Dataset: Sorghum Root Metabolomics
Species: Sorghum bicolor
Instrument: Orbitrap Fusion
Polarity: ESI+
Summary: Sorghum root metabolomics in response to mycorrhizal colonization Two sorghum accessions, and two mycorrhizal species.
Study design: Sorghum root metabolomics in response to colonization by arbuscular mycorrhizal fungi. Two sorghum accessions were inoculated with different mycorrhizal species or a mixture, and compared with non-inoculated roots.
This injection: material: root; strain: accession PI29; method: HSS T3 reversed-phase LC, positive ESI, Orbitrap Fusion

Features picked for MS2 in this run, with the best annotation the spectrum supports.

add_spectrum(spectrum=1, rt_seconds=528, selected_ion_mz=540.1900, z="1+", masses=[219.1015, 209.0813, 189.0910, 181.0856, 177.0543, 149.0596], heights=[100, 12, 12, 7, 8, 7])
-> Unknown.

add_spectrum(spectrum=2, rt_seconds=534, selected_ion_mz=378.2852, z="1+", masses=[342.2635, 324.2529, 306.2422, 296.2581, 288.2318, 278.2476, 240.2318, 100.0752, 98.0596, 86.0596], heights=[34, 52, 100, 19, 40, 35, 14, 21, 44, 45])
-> Ion formula C19H40NO6+; adduct and structure open. (p = 0.99).
Fragment ions: m/z 342.2635 C19H36NO4+ (loss of 2 H2O); m/z 324.2529 C19H34NO3+ (loss of 3 H2O); m/z 306.2422 C19H32NO2+ (loss of H8O4); m/z 296.2581 C18H34NO2+ (loss of CH6O4); m/z 288.2318 C19H30NO+ (loss of H10O5); m/z 278.2476 C18H32NO+; m/z 240.2318 C15H30NO+; m/z 100.0752 C5H10NO+; m/z 98.0596 C5H8NO+; m/z 86.0596 C4H8NO+

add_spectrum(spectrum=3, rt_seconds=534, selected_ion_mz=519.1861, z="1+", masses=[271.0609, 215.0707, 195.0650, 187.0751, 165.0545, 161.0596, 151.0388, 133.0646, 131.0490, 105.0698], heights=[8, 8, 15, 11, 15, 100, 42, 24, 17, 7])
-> Ion formula C26H31O11+; adduct and structure open. (p = 0.98).
Fragment ions: m/z 195.0650 C10H11O4+; m/z 187.0751 C12H11O2+; m/z 165.0545 C9H9O3+; m/z 161.0596 C10H9O2+; m/z 151.0388 C8H7O3+; m/z 133.0646 C9H9O+; m/z 131.0490 C9H7O+; m/z 105.0698 C8H9+

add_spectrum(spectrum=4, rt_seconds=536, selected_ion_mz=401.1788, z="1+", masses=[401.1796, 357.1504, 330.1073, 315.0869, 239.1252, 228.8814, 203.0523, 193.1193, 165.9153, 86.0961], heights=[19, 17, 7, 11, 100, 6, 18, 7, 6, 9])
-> Likely formula C17H30O9 ([M+Na]+, ion C17H30NaO9+). (p = 0.91).
Fragment ions: m/z 401.1796 C17H30NaO9+ precursor; m/z 357.1504 C15H26NaO8+ (loss of C2H4O); m/z 239.1252 C11H20NaO4+; m/z 203.0523 C6H12NaO6+; m/z 193.1193 C10H18NaO2+

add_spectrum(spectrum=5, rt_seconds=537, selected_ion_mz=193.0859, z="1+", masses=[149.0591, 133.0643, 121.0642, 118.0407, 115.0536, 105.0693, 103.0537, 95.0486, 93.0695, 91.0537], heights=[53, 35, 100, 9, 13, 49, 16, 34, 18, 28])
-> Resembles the [M+H-H2O]+ spectrum of Genipin (COC(=O)C1=COC(O)C2C(CO)=CCC12, m/z 209.0808); the precursor differs by -O. That gives C11H13O3+. The formula is firmer than the structure.
Fragment ions: m/z 149.0591 C9H9O2+ (loss of C2H4O); m/z 133.0643 C9H9O+ (loss of C2H4O2); m/z 121.0642 C8H9O+ (loss of C3H4O2); m/z 115.0536 C9H7+ (loss of C2H6O3); m/z 105.0693 C8H9+ (loss of C3H4O3); m/z 103.0537 C8H7+ (loss of C3H6O3); m/z 95.0486 C6H7O+ (loss of C5H6O2); m/z 93.0695 C7H9+; m/z 91.0537 C7H7+

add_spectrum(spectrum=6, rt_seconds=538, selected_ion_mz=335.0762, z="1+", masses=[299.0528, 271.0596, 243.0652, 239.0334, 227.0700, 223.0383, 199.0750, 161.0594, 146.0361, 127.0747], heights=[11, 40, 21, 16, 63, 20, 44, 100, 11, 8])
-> Likely formula C16H14O8 ([M+H]+, ion C16H15O8+). (p = 0.92).
Fragment ions: m/z 271.0596 C15H11O5+ (loss of CH2O2 + H2O); m/z 243.0652 C14H11O4+ (loss of C2H4O4); m/z 227.0700 C14H11O3+; m/z 199.0750 C13H11O2+; m/z 161.0594 C10H9O2+; m/z 146.0361 C9H6O2+•

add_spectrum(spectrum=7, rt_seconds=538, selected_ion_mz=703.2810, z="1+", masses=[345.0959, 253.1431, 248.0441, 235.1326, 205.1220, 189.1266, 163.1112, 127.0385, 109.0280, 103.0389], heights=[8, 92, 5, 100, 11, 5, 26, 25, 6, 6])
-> Level 4: C32H46O17 | [M+H]+.
Fragment ions: m/z 345.0959 C18H17O7+; m/z 253.1431 C14H21O4+; m/z 235.1326 C14H19O3+; m/z 205.1220 C13H17O2+; m/z 189.1266 C13H17O+; m/z 163.1112 C11H15O+; m/z 127.0385 C6H7O3+; m/z 109.0280 C6H5O2+; m/z 103.0389 C4H7O3+

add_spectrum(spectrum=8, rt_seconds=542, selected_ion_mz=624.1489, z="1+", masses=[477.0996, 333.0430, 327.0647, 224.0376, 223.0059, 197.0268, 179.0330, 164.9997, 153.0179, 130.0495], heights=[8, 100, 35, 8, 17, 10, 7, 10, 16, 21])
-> Ion formula C26H30N3O13S+; adduct and structure open. (p = 0.95).
Fragment ions: m/z 327.0647 C21H11O4+; m/z 224.0376 C10H10NO3S+; m/z 223.0059 C10H7O4S+; m/z 197.0268 C9H9O3S+; m/z 179.0330 C9H7O4+; m/z 164.9997 C8H5O2S+; m/z 153.0179 C7H5O4+; m/z 130.0495 C5H8NO3+
